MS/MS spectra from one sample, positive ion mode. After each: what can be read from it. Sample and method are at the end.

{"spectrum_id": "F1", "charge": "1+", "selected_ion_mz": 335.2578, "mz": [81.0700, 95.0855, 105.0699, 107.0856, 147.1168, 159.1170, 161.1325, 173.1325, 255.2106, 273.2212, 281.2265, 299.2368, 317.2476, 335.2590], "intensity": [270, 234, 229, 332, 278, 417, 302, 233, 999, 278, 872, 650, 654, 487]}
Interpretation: Tentative: 11-Keto-pregnanediol (C21H34O3, [M+H]+), CC12CCC(O)CC1CCC1C3CCC(C(C)O)C3(C)CC(=O)C12, or a close isomer. Retention 3.8 min.
Fragment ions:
- m/z 335.2590 C21H35O3+ precursor
- m/z 317.2476 C21H33O2+ loss of H2O
- m/z 299.2368 C21H31O+ loss of 2 H2O
- m/z 281.2265 C21H29+ loss of 3 H2O
- m/z 255.2106 C19H27+ loss of C2H8O3
- m/z 173.1325 C13H17+ loss of C8H18O3
- m/z 161.1325 C12H17+ loss of C9H18O3
- m/z 159.1170 C12H15+ loss of C9H20O3
- m/z 107.0856 C8H11+
- m/z 105.0699 C8H9+
- m/z 95.0855 C7H11+

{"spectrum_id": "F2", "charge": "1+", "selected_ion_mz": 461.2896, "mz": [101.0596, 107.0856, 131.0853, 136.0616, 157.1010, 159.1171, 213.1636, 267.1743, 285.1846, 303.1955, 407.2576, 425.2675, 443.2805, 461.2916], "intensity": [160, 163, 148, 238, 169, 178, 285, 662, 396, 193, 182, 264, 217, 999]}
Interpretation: The ion is best explained as C27H41O6+. Retention 3.9 min.
Fragment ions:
- m/z 461.2916 C27H41O6+ precursor
- m/z 425.2675 C27H37O4+ loss of 2 H2O
- m/z 407.2576 C27H35O3+ loss of 3 H2O
- m/z 303.1955 C19H27O3+ loss of C8H14O3
- m/z 285.1846 C19H25O2+ loss of C8H16O4
- m/z 267.1743 C19H23O+ loss of C8H18O5
- m/z 213.1636 C16H21+
- m/z 159.1171 C12H15+
- m/z 157.1010 C12H13+
- m/z 131.0853 C10H11+
- m/z 107.0856 C8H11+
- m/z 101.0596 C5H9O2+

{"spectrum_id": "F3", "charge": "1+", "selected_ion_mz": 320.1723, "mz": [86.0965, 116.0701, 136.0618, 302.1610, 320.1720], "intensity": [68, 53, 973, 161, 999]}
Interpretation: C15H22N5O3+; most likely C15H21N5O3 as [M+H]+. No structure assigned. Retention 2.5 min.
Ranked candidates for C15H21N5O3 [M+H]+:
- 22% O=C(O)CCCCCCCCC(=O)Nc1ncnc2nc[nH]c12 (in silico)
- 78% something else
Fragment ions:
- m/z 320.1720 C15H22N5O3+ precursor
- m/z 302.1610 C15H20N5O2+ loss of H2O
- m/z 136.0618 C5H6N5+ loss of C10H16O3
- m/z 116.0701 C5H10NO2+
- m/z 86.0965 C5H12N+

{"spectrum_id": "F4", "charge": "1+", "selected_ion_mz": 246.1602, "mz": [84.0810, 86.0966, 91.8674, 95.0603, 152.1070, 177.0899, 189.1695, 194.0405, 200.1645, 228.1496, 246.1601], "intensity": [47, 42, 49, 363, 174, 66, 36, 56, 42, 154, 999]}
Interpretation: Composition C14H20N3O+; not identified further. Retention 3.0 min.
Fragment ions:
- m/z 246.1601 C14H20N3O+ precursor
- m/z 228.1496 C14H18N3+ loss of H2O
- m/z 177.0899 C9H11N3O+•
- m/z 152.1070 C9H14NO+ loss of C5H6N2
- m/z 95.0603 C5H7N2+ loss of C9H13NO
- m/z 86.0966 C5H12N+ loss of C9H8N2O
- m/z 84.0810 C5H10N+ loss of C9H10N2O

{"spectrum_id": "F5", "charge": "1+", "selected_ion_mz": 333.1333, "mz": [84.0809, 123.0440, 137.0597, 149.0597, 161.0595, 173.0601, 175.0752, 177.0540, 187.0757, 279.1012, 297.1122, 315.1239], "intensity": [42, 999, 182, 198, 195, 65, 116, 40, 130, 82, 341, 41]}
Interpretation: C18H21O6+; most likely C18H20O6 as [M+H]+. No structure assigned. Retention 2.4 min.
Ranked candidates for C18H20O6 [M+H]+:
- 9% OCC1C(Cc2ccc(O)c(O)c2)COC1c1ccc(O)c(O)c1 (in silico)
- 6% OCC(=Cc1ccc(O)c(O)c1)C(CO)Cc1ccc(O)c(O)c1
- 85% something else
Fragment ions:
- m/z 297.1122 C18H17O4+ loss of 2 H2O
- m/z 279.1012 C18H15O3+ loss of 3 H2O
- m/z 187.0757 C12H11O2+ loss of C6H10O4
- m/z 177.0540 C10H9O3+ loss of C8H12O3
- m/z 175.0752 C11H11O2+ loss of C7H10O4
- m/z 173.0601 C11H9O2+ loss of C7H12O4
- m/z 161.0595 C10H9O2+ loss of C8H12O4
- m/z 149.0597 C9H9O2+ loss of C9H12O4
- m/z 137.0597 C8H9O2+ loss of C10H12O4
- m/z 123.0440 C7H7O2+

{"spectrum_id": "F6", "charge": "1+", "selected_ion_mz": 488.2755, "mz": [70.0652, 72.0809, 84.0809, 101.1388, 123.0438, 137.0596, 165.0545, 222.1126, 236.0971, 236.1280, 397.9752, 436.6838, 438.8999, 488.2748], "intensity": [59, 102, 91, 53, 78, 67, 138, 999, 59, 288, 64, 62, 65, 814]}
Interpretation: C26H38N3O6+; most likely C26H37N3O6 as [M+H]+. No structure assigned. Retention 2.7 min.
Ranked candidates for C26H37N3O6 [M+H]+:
- 9% COc1cc(CCC(=O)NCCCCNCCCNC(=O)CCc2ccc(O)c(O)c2)ccc1O (in silico)
- 4% COc1ccc(CCC(=O)NCCCCNCCCNC(=O)CCc2ccc(O)c(O)c2)cc1O (in silico)
- 3% COc1cc(CCC(=O)NCCCNCCCCNC(=O)CCc2ccc(O)c(O)c2)ccc1O (in silico)
- 84% something else
Fragment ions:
- m/z 488.2748 C26H38N3O6+ precursor
- m/z 236.1280 C13H18NO3+
- m/z 222.1126 C12H16NO3+
- m/z 165.0545 C9H9O3+
- m/z 137.0596 C8H9O2+
- m/z 123.0438 C7H7O2+
- m/z 84.0809 C5H10N+
- m/z 72.0809 C4H10N+
- m/z 70.0652 C4H8N+

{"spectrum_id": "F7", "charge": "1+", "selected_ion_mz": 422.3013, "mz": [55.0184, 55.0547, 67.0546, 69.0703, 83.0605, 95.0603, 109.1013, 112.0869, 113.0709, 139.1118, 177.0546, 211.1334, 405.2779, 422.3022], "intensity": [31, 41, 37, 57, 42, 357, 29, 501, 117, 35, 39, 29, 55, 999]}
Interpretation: Composition C23H40N3O4+; not identified further. Retention 3.7 min.
Fragment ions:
- m/z 422.3022 C23H40N3O4+ precursor
- m/z 211.1334 C12H19O3+
- m/z 177.0546 C10H9O3+
- m/z 139.1118 C9H15O+
- m/z 113.0709 C5H9N2O+
- m/z 112.0869 C5H10N3+
- m/z 109.1013 C8H13+
- m/z 95.0603 C5H7N2+
- m/z 83.0605 C4H7N2+
- m/z 69.0703 C5H9+
- m/z 67.0546 C5H7+
- m/z 55.0547 C4H7+
- m/z 55.0184 C3H3O+

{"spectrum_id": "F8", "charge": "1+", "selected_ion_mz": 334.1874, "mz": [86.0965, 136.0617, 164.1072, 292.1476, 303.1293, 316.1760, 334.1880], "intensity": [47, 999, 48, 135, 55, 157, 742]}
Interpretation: C16H24N5O3+; most likely C16H23N5O3 as [M+H]+. No structure assigned. Retention 2.9 min.
Ranked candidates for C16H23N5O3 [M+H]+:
- 22% O=C(O)CCCCCCCCCC(=O)Nc1ncnc2nc[nH]c12 (in silico)
- 78% something else
Fragment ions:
- m/z 334.1880 C16H24N5O3+ precursor
- m/z 316.1760 C16H22N5O2+ loss of H2O
- m/z 164.1072 C10H14NO+ loss of C6H10N4O2
- m/z 136.0617 C5H6N5+ loss of C11H18O3
- m/z 86.0965 C5H12N+

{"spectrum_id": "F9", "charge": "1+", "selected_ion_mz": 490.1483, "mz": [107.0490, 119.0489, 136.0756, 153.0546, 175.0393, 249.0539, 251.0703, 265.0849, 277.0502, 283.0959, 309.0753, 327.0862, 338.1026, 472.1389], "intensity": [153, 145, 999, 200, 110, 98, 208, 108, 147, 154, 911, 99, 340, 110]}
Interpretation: Composition C27H24NO8+; not identified further. Retention 3.3 min.
Fragment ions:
- m/z 472.1389 C27H22NO7+ loss of H2O
- m/z 338.1026 C19H16NO5+ loss of C8H8O3
- m/z 327.0862 C18H15O6+ loss of C9H9NO2
- m/z 309.0753 C18H13O5+ loss of C9H11NO3
- m/z 283.0959 C17H15O4+
- m/z 277.0502 C17H9O4+
- m/z 265.0849 C17H13O3+
- m/z 251.0703 C16H11O3+
- m/z 249.0539 C16H9O3+
- m/z 175.0393 C10H7O3+
- m/z 153.0546 C8H9O3+
- m/z 136.0756 C8H10NO+
- m/z 119.0489 C8H7O+
- m/z 107.0490 C7H7O+

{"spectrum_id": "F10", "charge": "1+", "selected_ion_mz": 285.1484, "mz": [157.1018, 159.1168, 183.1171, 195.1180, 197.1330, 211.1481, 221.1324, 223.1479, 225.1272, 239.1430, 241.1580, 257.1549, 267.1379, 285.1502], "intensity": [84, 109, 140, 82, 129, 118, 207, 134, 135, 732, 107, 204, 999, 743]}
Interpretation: Level 3: related to the [M+H-H2O]+ ion of 9-hydroxy-7-(2-hydroxypropan-2-yl)-1,4a-dimethyl-2,3,4,9,10,10a-hexahydrophenanthrene-1-carboxylic acid, CC(C)(O)c1ccc2c(c1)C(O)CC1C(C)(C(=O)O)CCCC21C, with -C2H6 (-30.0470 Da). 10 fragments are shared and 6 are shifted. That gives C18H21O3+. The link is tentative. Retention 3.0 min.
Fragment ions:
- m/z 285.1502 C18H21O3+ precursor
- m/z 267.1379 C18H19O2+ loss of H2O
- m/z 239.1430 C17H19O+ loss of CH2O2
- m/z 221.1324 C17H17+ loss of CH2O2 + H2O
- m/z 211.1481 C16H19+ loss of C2H2O3
- m/z 183.1171 C14H15+ loss of C4H6O3
- m/z 157.1018 C12H13+ loss of C6H8O3

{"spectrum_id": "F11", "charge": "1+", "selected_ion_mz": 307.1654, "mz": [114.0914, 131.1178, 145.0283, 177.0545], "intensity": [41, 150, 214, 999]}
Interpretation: C16H22N2O4, seen as [M+H]+. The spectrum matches N-(4-acetamidobutyl)-3-(4-hydroxy-3-methoxyphenyl)prop-2-enamide, c1c(C=CC(=O)NCCCCNC(C)=O)ccc(O)c1OC (MSI level 2). Regioisomers cannot be ruled out by MS2. Retention 2.9 min.
Fragment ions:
- m/z 177.0545 C10H9O3+ feruloyl acylium
- m/z 145.0283 C9H5O2+ loss of C7H18N2O2
- m/z 131.1178 C6H15N2O+ (piece *NCCCCNC(C)=O)
- m/z 114.0914 C6H12NO+ (piece *CCCCNC(C)=O)

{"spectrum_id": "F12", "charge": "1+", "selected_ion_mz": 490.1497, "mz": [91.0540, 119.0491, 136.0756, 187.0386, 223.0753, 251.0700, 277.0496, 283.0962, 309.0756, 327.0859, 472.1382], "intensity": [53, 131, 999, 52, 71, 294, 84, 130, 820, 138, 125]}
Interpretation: Tentative composition C27H24NO8+. Retention 2.6 min.
Fragment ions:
- m/z 472.1382 C27H22NO7+ loss of H2O
- m/z 327.0859 C18H15O6+ loss of C9H9NO2
- m/z 309.0756 C18H13O5+ loss of C9H11NO3
- m/z 283.0962 C17H15O4+
- m/z 277.0496 C17H9O4+
- m/z 251.0700 C16H11O3+
- m/z 223.0753 C15H11O2+
- m/z 187.0386 C11H7O3+
- m/z 136.0756 C8H10NO+
- m/z 119.0491 C8H7O+
- m/z 91.0540 C7H7+

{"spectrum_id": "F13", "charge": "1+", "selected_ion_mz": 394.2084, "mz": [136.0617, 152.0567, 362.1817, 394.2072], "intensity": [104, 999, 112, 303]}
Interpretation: C18H28N5O5+; most likely C18H27N5O5 as [M+H]+. No structure assigned. Retention 3.7 min.
Ranked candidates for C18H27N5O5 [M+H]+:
- 15% CCCCCCCC(=O)Nc1nc2c(ncn2C2CC(O)C(CO)O2)c(=O)[nH]1 (in silico)
- 4% CCCCCCCC(=O)C1(n2cnc3c(=O)[nH]c(N)nc32)CC(O)C(CO)O1
- 4% Nc1nc2c(ncn2CCC(CO)(CO)COC(=O)C2CCCCC2)c(=O)[nH]1
- 77% something else
Fragment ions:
- m/z 394.2072 C18H28N5O5+ precursor
- m/z 362.1817 C17H24N5O4+ loss of CH4O
- m/z 152.0567 C5H6N5O+
- m/z 136.0617 C5H6N5+

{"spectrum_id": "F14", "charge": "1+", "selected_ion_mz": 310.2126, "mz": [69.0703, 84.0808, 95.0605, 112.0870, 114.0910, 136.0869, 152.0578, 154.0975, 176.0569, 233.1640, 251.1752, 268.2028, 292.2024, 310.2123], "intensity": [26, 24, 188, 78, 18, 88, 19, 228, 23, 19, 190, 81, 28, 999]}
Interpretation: C16H28N3O3+; most likely C16H27N3O3 as [M+H]+. No structure assigned. Retention 2.5 min.
Fragment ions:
- m/z 310.2123 C16H28N3O3+ precursor
- m/z 292.2024 C16H26N3O2+ loss of H2O
- m/z 251.1752 C14H23N2O2+ loss of C2H5NO
- m/z 233.1640 C14H21N2O+ loss of C2H7NO2
- m/z 154.0975 C7H12N3O+ loss of C9H16O2
- m/z 136.0869 C7H10N3+ loss of C9H18O3
- m/z 112.0870 C5H10N3+ loss of C11H18O3
- m/z 95.0605 C5H7N2+
- m/z 84.0808 C5H10N+
- m/z 69.0703 C5H9+

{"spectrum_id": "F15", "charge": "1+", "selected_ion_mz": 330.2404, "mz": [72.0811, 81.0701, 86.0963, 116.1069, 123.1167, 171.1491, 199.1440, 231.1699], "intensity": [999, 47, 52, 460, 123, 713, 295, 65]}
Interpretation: Composition C19H33NNaO2+; not identified further. Another ion of the same compound would help confirm this. Retention 2.6 min.
Fragment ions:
- m/z 123.1167 C9H15+
- m/z 116.1069 C6H14NO+
- m/z 86.0963 C5H12N+
- m/z 81.0701 C6H9+
- m/z 72.0811 C4H10N+

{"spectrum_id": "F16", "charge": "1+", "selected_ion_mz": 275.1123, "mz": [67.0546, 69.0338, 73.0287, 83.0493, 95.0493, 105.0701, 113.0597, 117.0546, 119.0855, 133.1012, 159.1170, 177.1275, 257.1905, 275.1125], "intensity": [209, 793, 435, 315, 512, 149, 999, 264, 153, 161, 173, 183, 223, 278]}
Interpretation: Composition C12H19O7+; not identified further. Retention 3.8 min.
Fragment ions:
- m/z 275.1125 C12H19O7+ precursor
- m/z 119.0855 C9H11+ loss of C3H8O7
- m/z 117.0546 C5H9O3+ loss of C7H10O4
- m/z 113.0597 C6H9O2+ loss of C6H10O5
- m/z 105.0701 C8H9+ loss of C4H10O7
- m/z 95.0493 C6H7O+ loss of C6H12O6
- m/z 83.0493 C5H7O+ loss of C7H12O6
- m/z 73.0287 C3H5O2+
- m/z 69.0338 C4H5O+
- m/z 67.0546 C5H7+

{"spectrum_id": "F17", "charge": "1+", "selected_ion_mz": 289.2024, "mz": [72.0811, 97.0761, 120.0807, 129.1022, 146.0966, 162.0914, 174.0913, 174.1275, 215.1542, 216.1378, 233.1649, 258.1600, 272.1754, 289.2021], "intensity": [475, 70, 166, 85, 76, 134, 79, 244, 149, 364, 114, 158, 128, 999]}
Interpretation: Best formula C16H24N4O as [M+H]+; not identified further. Retention 3.6 min.
Fragment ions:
- m/z 289.2021 C16H25N4O+ precursor
- m/z 272.1754 C16H22N3O+ loss of NH3
- m/z 258.1600 C15H20N3O+ loss of CH5N
- m/z 233.1649 C14H21N2O+ loss of C2H4N2
- m/z 216.1378 C14H18NO+ loss of C2H7N3
- m/z 215.1542 C14H19N2+ loss of C2H6N2O
- m/z 174.1275 C12H16N+ loss of C4H9N3O
- m/z 174.0913 C11H12NO+ loss of C5H13N3
- m/z 162.0914 C10H12NO+ loss of C6H13N3
- m/z 146.0966 C10H12N+ loss of C6H13N3O
- m/z 129.1022 C6H13N2O+ loss of C10H12N2
- m/z 120.0807 C8H10N+ loss of C8H15N3O
- m/z 97.0761 C5H9N2+ loss of C11H16N2O
- m/z 72.0811 C4H10N+

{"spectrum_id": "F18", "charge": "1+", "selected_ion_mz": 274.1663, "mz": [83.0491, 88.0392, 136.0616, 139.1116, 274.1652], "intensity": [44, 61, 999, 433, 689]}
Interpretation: C14H20N5O+; most likely C14H19N5O as [M+H]+. No structure assigned. Likely class: Imidazopyrimidines. Retention 3.4 min.
Fragment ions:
- m/z 274.1652 C14H20N5O+ precursor
- m/z 139.1116 C9H15O+ loss of C5H5N5
- m/z 136.0616 C5H6N5+ loss of C9H14O
- m/z 83.0491 C5H7O+ loss of C9H13N5

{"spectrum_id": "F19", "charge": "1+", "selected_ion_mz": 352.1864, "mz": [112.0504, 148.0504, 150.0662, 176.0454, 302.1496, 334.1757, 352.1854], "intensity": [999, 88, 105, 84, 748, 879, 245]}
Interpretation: C17H26N3O5+; most likely C17H25N3O5 as [M+H]+. No structure assigned. Retention 3.3 min.
Ranked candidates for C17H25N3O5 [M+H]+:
- 7% O=C(O)CCCCCCCCC(=O)CCC(=O)Nc1cc[nH]c(=O)n1 (in silico)
- 5% O=C(O)CCC(=O)CCCCCCCCC(=O)Nc1cc[nH]c(=O)n1 (in silico)
- 88% something else
Fragment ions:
- m/z 352.1854 C17H26N3O5+ precursor
- m/z 334.1757 C17H24N3O4+ loss of H2O
- m/z 302.1496 C16H20N3O3+ loss of CH6O2
- m/z 176.0454 C8H6N3O2+ loss of C9H20O3
- m/z 150.0662 C7H8N3O+
- m/z 148.0504 C7H6N3O+
- m/z 112.0504 C4H6N3O+

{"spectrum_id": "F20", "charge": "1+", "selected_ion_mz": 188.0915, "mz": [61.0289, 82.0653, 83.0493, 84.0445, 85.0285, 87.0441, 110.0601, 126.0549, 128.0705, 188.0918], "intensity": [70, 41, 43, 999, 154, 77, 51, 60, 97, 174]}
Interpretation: Composition C8H14NO4+; not identified further. Likely class: Organooxygen compounds. Retention 3.8 min.
Fragment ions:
- m/z 188.0918 C8H14NO4+ precursor
- m/z 128.0705 C6H10NO2+ loss of C2H4O2
- m/z 126.0549 C6H8NO2+ loss of C2H6O2
- m/z 110.0601 C6H8NO+ loss of C2H6O3
- m/z 87.0441 C4H7O2+ loss of C4H7NO2
- m/z 85.0285 C4H5O2+ loss of C4H9NO2
- m/z 84.0445 C4H6NO+ loss of C4H8O3
- m/z 83.0493 C5H7O+ loss of C3H7NO3
- m/z 82.0653 C5H8N+ loss of C3H6O4
- m/z 61.0289 C2H5O2+ loss of C6H9NO2

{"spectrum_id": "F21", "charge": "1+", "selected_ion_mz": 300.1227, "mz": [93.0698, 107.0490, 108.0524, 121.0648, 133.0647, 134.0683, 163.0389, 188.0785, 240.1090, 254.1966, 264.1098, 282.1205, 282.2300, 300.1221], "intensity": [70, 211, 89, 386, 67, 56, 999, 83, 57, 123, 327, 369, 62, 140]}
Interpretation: Composition C17H18NO4+; not identified further. Retention 3.3 min.
Fragment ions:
- m/z 300.1221 C17H18NO4+ precursor
- m/z 163.0389 C9H7O3+ loss of C8H11NO
- m/z 133.0647 C9H9O+ loss of C8H9NO3
- m/z 121.0648 C8H9O+ loss of C9H9NO3
- m/z 107.0490 C7H7O+ loss of C10H11NO3
- m/z 93.0698 C7H9+

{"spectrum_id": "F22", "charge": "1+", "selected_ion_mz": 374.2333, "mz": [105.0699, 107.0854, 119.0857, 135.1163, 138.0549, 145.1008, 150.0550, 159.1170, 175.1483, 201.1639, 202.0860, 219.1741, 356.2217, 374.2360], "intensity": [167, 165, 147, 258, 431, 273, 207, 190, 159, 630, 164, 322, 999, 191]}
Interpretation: Composition C22H32NO4+; not identified further. Likely class: Prenol lipids. Retention 3.9 min.
Fragment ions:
- m/z 374.2360 C22H32NO4+ precursor
- m/z 356.2217 C22H30NO3+ loss of H2O
- m/z 219.1741 C15H23O+ loss of C7H9NO3
- m/z 202.0860 C12H12NO2+ loss of C10H20O2
- m/z 201.1639 C15H21+ loss of C7H11NO4
- m/z 175.1483 C13H19+ loss of C9H13NO4
- m/z 159.1170 C12H15+
- m/z 150.0550 C8H8NO2+
- m/z 145.1008 C11H13+
- m/z 138.0549 C7H8NO2+
- m/z 119.0857 C9H11+
- m/z 107.0854 C8H11+
- m/z 105.0699 C8H9+

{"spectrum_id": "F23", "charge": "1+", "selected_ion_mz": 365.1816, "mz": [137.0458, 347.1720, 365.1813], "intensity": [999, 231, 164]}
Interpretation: C17H25N4O5+; most likely C17H24N4O5 as [M+H]+. No structure assigned. Retention 3.2 min.
Fragment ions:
- m/z 365.1813 C17H25N4O5+ precursor
- m/z 347.1720 C17H23N4O4+ loss of H2O
- m/z 137.0458 C5H5N4O+

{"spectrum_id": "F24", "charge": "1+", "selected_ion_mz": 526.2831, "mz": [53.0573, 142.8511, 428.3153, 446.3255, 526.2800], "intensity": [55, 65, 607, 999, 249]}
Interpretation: Composition C27H44NO7S+; not identified further. Retention 2.7 min.
Fragment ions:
- m/z 526.2800 C27H44NO7S+ precursor
- m/z 446.3255 C27H44NO4+ loss of SO3
- m/z 428.3153 C27H42NO3+ loss of H2O4S

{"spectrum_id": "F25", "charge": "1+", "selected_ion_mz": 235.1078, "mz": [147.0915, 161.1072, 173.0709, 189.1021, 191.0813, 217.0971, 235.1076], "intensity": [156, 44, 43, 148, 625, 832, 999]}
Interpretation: Composition C12H15N2O3+; not identified further. Retention 2.9 min.
Fragment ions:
- m/z 235.1076 C12H15N2O3+ precursor
- m/z 217.0971 C12H13N2O2+ loss of H2O
- m/z 191.0813 C10H11N2O2+ loss of C2H4O
- m/z 189.1021 C11H13N2O+ loss of CH2O2
- m/z 173.0709 C10H9N2O+ loss of C2H6O2
- m/z 161.1072 C10H13N2+ loss of C2H2O3
- m/z 147.0915 C9H11N2+ loss of C3H4O3

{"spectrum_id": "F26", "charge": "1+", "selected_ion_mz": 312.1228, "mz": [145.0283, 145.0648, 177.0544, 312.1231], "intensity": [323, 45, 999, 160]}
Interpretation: Composition C18H18NO4+; not identified further. Retention 3.3 min.
Fragment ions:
- m/z 312.1231 C18H18NO4+ precursor
- m/z 177.0544 C10H9O3+ loss of C8H9NO
- m/z 145.0648 C10H9O+ loss of C8H9NO3
- m/z 145.0283 C9H5O2+ loss of C9H13NO2

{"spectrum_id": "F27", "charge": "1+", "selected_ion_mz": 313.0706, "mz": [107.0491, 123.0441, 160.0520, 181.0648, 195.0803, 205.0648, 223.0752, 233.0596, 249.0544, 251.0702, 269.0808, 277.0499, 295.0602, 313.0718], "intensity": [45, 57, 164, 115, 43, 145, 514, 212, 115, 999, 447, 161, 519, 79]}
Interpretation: [M+H]+ of C17H12O6. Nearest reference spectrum 4-(3,4-dihydroxyphenyl)-6,7-dihydroxynaphthalene-2-carboxylic acid, O=C(O)c1cc(-c2ccc(O)c(O)c2)c2cc(O)c(O)cc2c1; the fit is partial, so an isomer is as likely. Retention 2.8 min.
Fragment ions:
- m/z 313.0718 C17H13O6+ precursor
- m/z 295.0602 C17H11O5+ loss of H2O
- m/z 277.0499 C17H9O4+ loss of 2 H2O
- m/z 269.0808 C16H13O4+ loss of CO2
- m/z 251.0702 C16H11O3+ loss of CH2O3
- m/z 249.0544 C16H9O3+ loss of CH2O2 + H2O
- m/z 233.0596 C16H9O2+ loss of CH4O4
- m/z 223.0752 C15H11O2+ loss of C2H2O4
- m/z 205.0648 C15H9O+ loss of C2H4O5
- m/z 195.0803 C14H11O+ loss of C3H2O5
- m/z 181.0648 C13H9O+ loss of C4H4O5
- m/z 160.0520 C10H8O2+•

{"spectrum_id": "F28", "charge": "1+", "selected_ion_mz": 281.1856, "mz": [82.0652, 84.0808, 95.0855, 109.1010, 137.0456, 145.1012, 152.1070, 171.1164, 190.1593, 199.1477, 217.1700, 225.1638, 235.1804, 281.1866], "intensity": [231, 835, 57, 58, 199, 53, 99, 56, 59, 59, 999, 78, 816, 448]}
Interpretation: Tentative composition C15H25N2O3+. Retention 3.5 min.
Fragment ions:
- m/z 281.1866 C15H25N2O3+ precursor
- m/z 235.1804 C14H23N2O+ loss of CH2O2
- m/z 217.1700 C14H21N2+ loss of CH2O2 + H2O
- m/z 190.1593 C13H20N+ loss of C2H5NO3
- m/z 171.1164 C13H15+ loss of C2H10N2O3
- m/z 152.1070 C9H14NO+ loss of C6H11NO2
- m/z 145.1012 C11H13+ loss of C4H12N2O3
- m/z 109.1010 C8H13+ loss of C7H12N2O3
- m/z 95.0855 C7H11+ loss of C8H14N2O3
- m/z 84.0808 C5H10N+ loss of C10H15NO3
- m/z 82.0652 C5H8N+ loss of C10H17NO3

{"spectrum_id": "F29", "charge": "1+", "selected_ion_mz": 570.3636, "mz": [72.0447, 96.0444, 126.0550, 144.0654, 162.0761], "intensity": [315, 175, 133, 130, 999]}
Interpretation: Composition C30H52NO9+; not identified further. Retention 3.6 min.
Fragment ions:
- m/z 162.0761 C6H12NO4+
- m/z 144.0654 C6H10NO3+
- m/z 126.0550 C6H8NO2+
- m/z 96.0444 C5H6NO+
- m/z 72.0447 C3H6NO+

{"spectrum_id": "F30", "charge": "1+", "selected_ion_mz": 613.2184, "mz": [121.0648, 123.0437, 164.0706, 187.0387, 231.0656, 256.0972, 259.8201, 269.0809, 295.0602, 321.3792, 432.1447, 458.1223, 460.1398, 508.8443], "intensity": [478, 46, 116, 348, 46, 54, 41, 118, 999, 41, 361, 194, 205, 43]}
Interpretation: C34H33N2O9+; most likely C34H32N2O9 as [M+H]+. No structure assigned. Retention 3.1 min.
Ranked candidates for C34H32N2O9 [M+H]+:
- 6% O=C(NCCc1ccc(O)cc1)C1=Cc2cc(O)c(O)cc2C(c2ccc(O)c(O)c2)C1C(=O)NCC(O)c1ccc(O)cc1 (in silico)
- 5% O=C(NCC(O)c1ccc(O)cc1)C1=Cc2cc(O)c(O)cc2C(c2ccc(O)c(O)c2)C1C(=O)NCCc1ccc(O)cc1 (in silico)
- 89% something else
Fragment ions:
- m/z 460.1398 C26H22NO7+ loss of C8H11NO2
- m/z 458.1223 C26H20NO7+ loss of C8H13NO2
- m/z 432.1447 C25H22NO6+ loss of C9H11NO3
- m/z 295.0602 C17H11O5+
- m/z 269.0809 C16H13O4+
- m/z 256.0972 C15H14NO3+
- m/z 231.0656 C13H11O4+
- m/z 187.0387 C11H7O3+
- m/z 164.0706 C9H10NO2+
- m/z 123.0437 C7H7O2+
- m/z 121.0648 C8H9O+

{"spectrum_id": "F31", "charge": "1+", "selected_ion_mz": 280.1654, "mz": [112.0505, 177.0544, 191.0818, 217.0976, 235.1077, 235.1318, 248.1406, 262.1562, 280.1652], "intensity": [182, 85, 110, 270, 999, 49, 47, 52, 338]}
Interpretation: Tentative composition C14H22N3O3+. Retention 2.9 min.
Fragment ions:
- m/z 280.1652 C14H22N3O3+ precursor
- m/z 235.1077 C12H15N2O3+ loss of C2H7N
- m/z 217.0976 C12H13N2O2+ loss of C2H9NO
- m/z 191.0818 C10H11N2O2+ loss of C4H11NO
- m/z 177.0544 C10H9O3+ loss of C4H13N3
- m/z 112.0505 C4H6N3O+ loss of C10H16O2

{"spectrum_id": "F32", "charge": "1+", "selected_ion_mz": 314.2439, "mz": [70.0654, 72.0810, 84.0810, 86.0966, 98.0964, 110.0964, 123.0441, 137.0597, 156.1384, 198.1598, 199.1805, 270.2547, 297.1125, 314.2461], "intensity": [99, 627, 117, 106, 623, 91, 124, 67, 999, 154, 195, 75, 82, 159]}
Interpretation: Tentative composition C16H32N3O3+. Retention 2.4 min.
Fragment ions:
- m/z 314.2461 C16H32N3O3+ precursor
- m/z 270.2547 C15H32N3O+ loss of CO2
- m/z 199.1805 C11H23N2O+ loss of C5H9NO2
- m/z 198.1598 C10H20N3O+ loss of C6H12O2
- m/z 156.1384 C9H18NO+ loss of C7H14N2O2
- m/z 137.0597 C8H9O2+ loss of C8H23N3O
- m/z 123.0441 C7H7O2+ loss of C9H25N3O
- m/z 110.0964 C7H12N+
- m/z 98.0964 C6H12N+
- m/z 86.0966 C5H12N+
- m/z 84.0810 C5H10N+
- m/z 72.0810 C4H10N+
- m/z 70.0654 C4H8N+

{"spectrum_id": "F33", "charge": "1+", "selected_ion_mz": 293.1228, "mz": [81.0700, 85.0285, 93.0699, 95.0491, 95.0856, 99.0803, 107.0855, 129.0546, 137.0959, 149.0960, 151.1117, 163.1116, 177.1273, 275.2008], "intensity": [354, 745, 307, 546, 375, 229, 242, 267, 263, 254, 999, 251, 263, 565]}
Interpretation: Composition C12H21O8+; not identified further. Another ion of the same compound would help confirm this. Retention 3.8 min.
Fragment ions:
- m/z 163.1116 C11H15O+ loss of CH6O7
- m/z 151.1117 C10H15O+ loss of C2H6O7
- m/z 149.0960 C10H13O+ loss of C2H8O7
- m/z 137.0959 C9H13O+ loss of C3H8O7
- m/z 129.0546 C6H9O3+ loss of C6H12O5
- m/z 107.0855 C8H11+ loss of C4H10O8
- m/z 99.0803 C6H11O+ loss of C6H10O7
- m/z 95.0856 C7H11+ loss of C5H10O8
- m/z 95.0491 C6H7O+ loss of C6H14O7
- m/z 93.0699 C7H9+
- m/z 85.0285 C4H5O2+
- m/z 81.0700 C6H9+

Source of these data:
Source given for the study: environmental samples
MS platform: Q Exactive
Study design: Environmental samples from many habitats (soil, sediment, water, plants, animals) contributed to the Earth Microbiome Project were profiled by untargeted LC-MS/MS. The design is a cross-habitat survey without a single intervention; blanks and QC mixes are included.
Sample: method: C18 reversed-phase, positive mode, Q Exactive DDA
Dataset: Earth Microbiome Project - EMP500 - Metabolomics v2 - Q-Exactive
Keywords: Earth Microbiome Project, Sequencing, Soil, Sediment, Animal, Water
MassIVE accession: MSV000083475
